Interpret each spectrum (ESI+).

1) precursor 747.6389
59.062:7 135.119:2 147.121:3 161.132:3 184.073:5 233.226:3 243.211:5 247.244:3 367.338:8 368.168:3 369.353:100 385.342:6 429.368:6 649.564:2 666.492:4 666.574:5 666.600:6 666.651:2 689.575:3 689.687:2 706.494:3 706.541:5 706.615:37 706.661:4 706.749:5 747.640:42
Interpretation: The ion is C49H83N2O3+. Another ion of the same compound would help confirm this. Confidence 0.96. tR 9.8 min.
Annotated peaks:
m/z 243.211 C18H27+
m/z 367.338 C27H43+
m/z 369.353 C27H45+
m/z 385.342 C22H45N2O3+
m/z 666.600 C48H76N+ (CH7NO3 lost)
m/z 706.615 C47H80NO3+ (C2H3N lost)
m/z 747.640 C49H83N2O3+ precursor

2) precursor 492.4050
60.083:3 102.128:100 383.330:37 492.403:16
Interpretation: The ion is C30H54NO4+. Confidence 0.96. tR 9.9 min.
Annotated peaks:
m/z 383.330 C27H43O+
m/z 492.403 C30H54NO4+ precursor

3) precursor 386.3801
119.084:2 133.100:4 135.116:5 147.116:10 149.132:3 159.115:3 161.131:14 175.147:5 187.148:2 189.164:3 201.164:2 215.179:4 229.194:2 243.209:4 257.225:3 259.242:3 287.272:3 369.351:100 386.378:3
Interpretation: The ion is C27H48N+. Likely class: Steroids and steroid derivatives. Confidence 1.00. tR 10.6 min.
Annotated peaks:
m/z 147.116 C11H15+
m/z 215.179 C16H23+
m/z 369.351 C27H45+ (NH3 lost)
m/z 386.378 C27H48N+ precursor

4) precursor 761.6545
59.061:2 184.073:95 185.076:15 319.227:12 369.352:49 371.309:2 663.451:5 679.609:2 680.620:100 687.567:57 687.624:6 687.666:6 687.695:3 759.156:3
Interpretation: SM 38:0;O2, C43H89N2O6P, [M+H]+; sphingomyelin by its class-specific fragments. tR 9.4 min.
Annotated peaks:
m/z 184.073 C5H15NO4P+
m/z 319.227 C20H31O3+
m/z 369.352 C27H45+
m/z 687.567 C40H80O6P+ (C3H10N2 lost)

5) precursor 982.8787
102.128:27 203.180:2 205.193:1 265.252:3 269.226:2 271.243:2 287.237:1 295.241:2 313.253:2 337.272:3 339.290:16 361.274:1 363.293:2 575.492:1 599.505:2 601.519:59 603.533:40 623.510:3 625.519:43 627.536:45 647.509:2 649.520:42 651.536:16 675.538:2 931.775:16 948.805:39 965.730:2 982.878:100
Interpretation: The ion is C63H116NO6+. Likely class: Glycerolipids. Confidence 0.93. tR 10.4 min.
Annotated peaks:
m/z 265.252 C18H33O+
m/z 271.243 C20H31+
m/z 337.272 C21H37O3+
m/z 339.290 C21H39O3+
m/z 601.519 C39H69O4+
m/z 603.533 C39H71O4+
m/z 625.519 C41H69O4+
m/z 627.536 C41H71O4+
m/z 982.878 C63H116NO6+ precursor

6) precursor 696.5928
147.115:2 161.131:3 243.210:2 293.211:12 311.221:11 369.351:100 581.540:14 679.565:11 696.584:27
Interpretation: C45H78NO4+; most likely C45H74O4 as [M+NH4]+. No structure assigned. Likely class: Steroids and steroid derivatives. Confidence 0.99. tR 8.8 min.
Annotated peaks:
m/z 293.211 C18H29O3+
m/z 311.221 C18H31O4+
m/z 369.351 C27H45+
m/z 679.565 C45H75O4+ (NH3 lost)

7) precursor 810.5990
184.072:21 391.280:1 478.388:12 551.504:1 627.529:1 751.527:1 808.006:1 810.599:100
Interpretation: [M+H]+ of PC 38:4, C46H84NO8P. Confidence 0.94. tR 9.8 min.
Annotated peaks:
m/z 184.072 C5H15NO4P+
m/z 478.388 C29H52NO4+
m/z 551.504 C35H67O4+
m/z 751.527 C43H76O8P+ (C3H9N lost)
m/z 810.599 C46H85NO8P+ precursor

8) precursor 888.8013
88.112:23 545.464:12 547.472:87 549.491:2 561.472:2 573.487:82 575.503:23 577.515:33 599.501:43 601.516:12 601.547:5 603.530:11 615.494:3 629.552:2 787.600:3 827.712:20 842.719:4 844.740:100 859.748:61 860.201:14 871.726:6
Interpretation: The ion is C56H106NO6+. Likely class: Glycerolipids. Confidence 0.98. tR 10.0 min.
Annotated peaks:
m/z 547.472 C35H63O4+
m/z 573.487 C37H65O4+
m/z 575.503 C37H67O4+
m/z 577.515 C37H69O4+
m/z 601.516 C39H69O4+
m/z 844.740 C53H98NO6+ (C3H8 lost)

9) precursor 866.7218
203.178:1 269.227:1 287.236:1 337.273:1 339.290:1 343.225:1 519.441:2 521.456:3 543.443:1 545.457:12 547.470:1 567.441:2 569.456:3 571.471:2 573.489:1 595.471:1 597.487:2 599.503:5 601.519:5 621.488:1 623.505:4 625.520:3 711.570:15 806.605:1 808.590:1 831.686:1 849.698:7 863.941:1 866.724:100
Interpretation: Level 3: TG 52:7 | C55H92O6 | [M+NH4]+. tR 9.8 min.
Annotated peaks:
m/z 203.178 C15H23+
m/z 269.227 C20H29+
m/z 287.236 C20H31O+
m/z 337.273 C21H37O3+
m/z 339.290 C21H39O3+
m/z 343.225 C22H31O3+
m/z 519.441 C33H59O4+
m/z 521.456 C33H61O4+
m/z 543.443 C35H59O4+
m/z 545.457 C35H61O4+
m/z 547.470 C35H63O4+
m/z 567.441 C37H59O4+
m/z 569.456 C37H61O4+
m/z 571.471 C37H63O4+
m/z 573.489 C37H65O4+
m/z 595.471 C39H63O4+
m/z 597.487 C39H65O4+
m/z 599.503 C39H67O4+
m/z 601.519 C39H69O4+
m/z 621.488 C41H65O4+
m/z 623.505 C41H67O4+
m/z 625.520 C41H69O4+
m/z 831.686 C55H91O5+ (H2O + NH3 lost)
m/z 849.698 C55H93O6+ (NH3 lost)
m/z 866.724 C55H96NO6+ precursor

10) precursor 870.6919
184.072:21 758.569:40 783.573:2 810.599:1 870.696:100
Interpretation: Fragments are those of a phosphatidylcholine. Mass fits PC 42:2, C50H96NO8P, as [M+H]+. tR 8.8 min.
Annotated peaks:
m/z 184.072 C5H15NO4P+
m/z 758.569 C42H81NO8P+
m/z 870.696 C50H97NO8P+ precursor

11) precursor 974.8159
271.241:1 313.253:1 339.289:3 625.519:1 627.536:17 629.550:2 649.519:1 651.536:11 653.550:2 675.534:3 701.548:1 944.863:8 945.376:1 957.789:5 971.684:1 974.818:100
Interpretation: [M+NH4]+ of TG 60:9, C63H104O6 (rule-based lipid annotation). tR 10.5 min.
Annotated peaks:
m/z 313.253 C22H33O+
m/z 339.289 C21H39O3+
m/z 625.519 C41H69O4+
m/z 627.536 C41H71O4+
m/z 629.550 C41H73O4+
m/z 649.519 C43H69O4+
m/z 651.536 C43H71O4+
m/z 653.550 C43H73O4+
m/z 675.534 C45H71O4+
m/z 957.789 C63H105O6+ (NH3 lost)
m/z 974.818 C63H108NO6+ precursor

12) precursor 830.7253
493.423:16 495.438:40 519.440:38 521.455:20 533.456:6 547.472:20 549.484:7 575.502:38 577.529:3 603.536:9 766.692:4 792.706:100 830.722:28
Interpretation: The ion is C52H96NO6+. Likely class: Glycerolipids. Confidence 0.97. tR 9.9 min.
Annotated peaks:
m/z 493.423 C31H57O4+
m/z 495.438 C31H59O4+
m/z 519.440 C33H59O4+
m/z 521.455 C33H61O4+
m/z 533.456 C34H61O4+
m/z 547.472 C35H63O4+
m/z 549.484 C35H65O4+
m/z 575.502 C37H67O4+
m/z 603.536 C39H71O4+
m/z 792.706 C49H94NO6+ (C3H2 lost)
m/z 830.722 C52H96NO6+ precursor

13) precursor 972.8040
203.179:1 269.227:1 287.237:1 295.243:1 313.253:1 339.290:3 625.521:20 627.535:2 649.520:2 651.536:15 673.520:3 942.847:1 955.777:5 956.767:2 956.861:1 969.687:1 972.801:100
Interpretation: Lipid: TG 60:10 (C63H102O6, [M+NH4]+). tR 10.3 min.
Annotated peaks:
m/z 313.253 C22H33O+
m/z 339.290 C21H39O3+
m/z 625.521 C41H69O4+
m/z 627.535 C41H71O4+
m/z 649.520 C43H69O4+
m/z 651.536 C43H71O4+
m/z 673.520 C45H69O4+
m/z 955.777 C63H103O6+ (NH3 lost)
m/z 956.767 C62H102NO6+ (CH4 lost)
m/z 972.801 C63H106NO6+ precursor

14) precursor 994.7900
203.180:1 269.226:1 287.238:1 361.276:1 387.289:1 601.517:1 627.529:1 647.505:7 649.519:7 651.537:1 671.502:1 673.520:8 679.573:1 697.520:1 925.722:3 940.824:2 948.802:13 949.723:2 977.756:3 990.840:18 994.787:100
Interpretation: Lipid: TG 62:13 (C65H100O6, [M+NH4]+). tR 10.1 min.
Annotated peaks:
m/z 203.180 C15H23+
m/z 387.289 C25H39O3+
m/z 647.505 C43H67O4+
m/z 649.519 C43H69O4+
m/z 671.502 C45H67O4+
m/z 673.520 C45H69O4+
m/z 949.723 C63H97O6+ (C2H7N lost)
m/z 977.756 C65H101O6+ (NH3 lost)
m/z 994.787 C65H104NO6+ precursor

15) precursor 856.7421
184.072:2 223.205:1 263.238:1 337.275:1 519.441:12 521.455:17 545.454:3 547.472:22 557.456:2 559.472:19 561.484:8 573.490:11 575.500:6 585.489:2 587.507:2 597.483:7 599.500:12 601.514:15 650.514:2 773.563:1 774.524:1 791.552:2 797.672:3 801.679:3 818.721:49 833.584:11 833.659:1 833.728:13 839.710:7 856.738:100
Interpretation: The ion is C54H98NO6+. Likely class: Glycerolipids. Confidence 0.96. tR 9.9 min.
Annotated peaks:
m/z 519.441 C33H59O4+
m/z 521.455 C33H61O4+
m/z 545.454 C35H61O4+
m/z 547.472 C35H63O4+
m/z 557.456 C36H61O4+
m/z 559.472 C36H63O4+
m/z 573.490 C37H65O4+
m/z 575.500 C37H67O4+
m/z 599.500 C39H67O4+
m/z 818.721 C51H96NO6+ (C3H2 lost)
m/z 839.710 C54H95O6+ (NH3 lost)
m/z 856.738 C54H98NO6+ precursor

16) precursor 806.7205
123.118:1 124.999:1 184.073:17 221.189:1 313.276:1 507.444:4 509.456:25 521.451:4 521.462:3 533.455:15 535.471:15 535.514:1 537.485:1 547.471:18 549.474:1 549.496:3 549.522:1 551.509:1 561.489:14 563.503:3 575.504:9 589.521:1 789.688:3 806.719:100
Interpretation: [M+NH4]+ of TG 47:2, C50H92O6 (rule-based lipid annotation). Only the total of carbons and double bonds is known. tR 10.0 min.
Annotated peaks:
m/z 507.444 C32H59O4+
m/z 509.456 C32H61O4+
m/z 533.455 C34H61O4+
m/z 535.471 C34H63O4+
m/z 547.471 C35H63O4+
m/z 549.522 C36H69O3+
m/z 561.489 C36H65O4+
m/z 563.503 C36H67O4+
m/z 575.504 C37H67O4+
m/z 806.719 C50H96NO6+ precursor

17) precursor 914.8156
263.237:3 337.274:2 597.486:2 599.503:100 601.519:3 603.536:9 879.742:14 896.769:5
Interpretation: C58H108NO6+; most likely C58H104O6 as [M+NH4]+. No structure assigned. Likely class: Glycerolipids. Confidence 0.94. tR 10.1 min.
Annotated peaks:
m/z 599.503 C39H67O4+
m/z 603.536 C39H71O4+

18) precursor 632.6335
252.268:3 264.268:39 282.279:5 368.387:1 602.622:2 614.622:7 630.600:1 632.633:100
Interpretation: The ion is C42H82NO2+. Likely class: Sphingolipids. Confidence 1.00. tR 9.0 min.
Annotated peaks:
m/z 252.268 C17H34N+
m/z 264.268 C18H34N+
m/z 282.279 C18H36NO+
m/z 614.622 C42H80NO+ (H2O lost)
m/z 632.633 C42H82NO2+ precursor

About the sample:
Organism or sample type: Mus musculus
Preparation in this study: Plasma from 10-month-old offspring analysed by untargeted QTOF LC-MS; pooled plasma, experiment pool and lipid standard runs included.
This injection: treatment: maternal control diet plus BPA; time: 10 months; material: plasma
Dataset: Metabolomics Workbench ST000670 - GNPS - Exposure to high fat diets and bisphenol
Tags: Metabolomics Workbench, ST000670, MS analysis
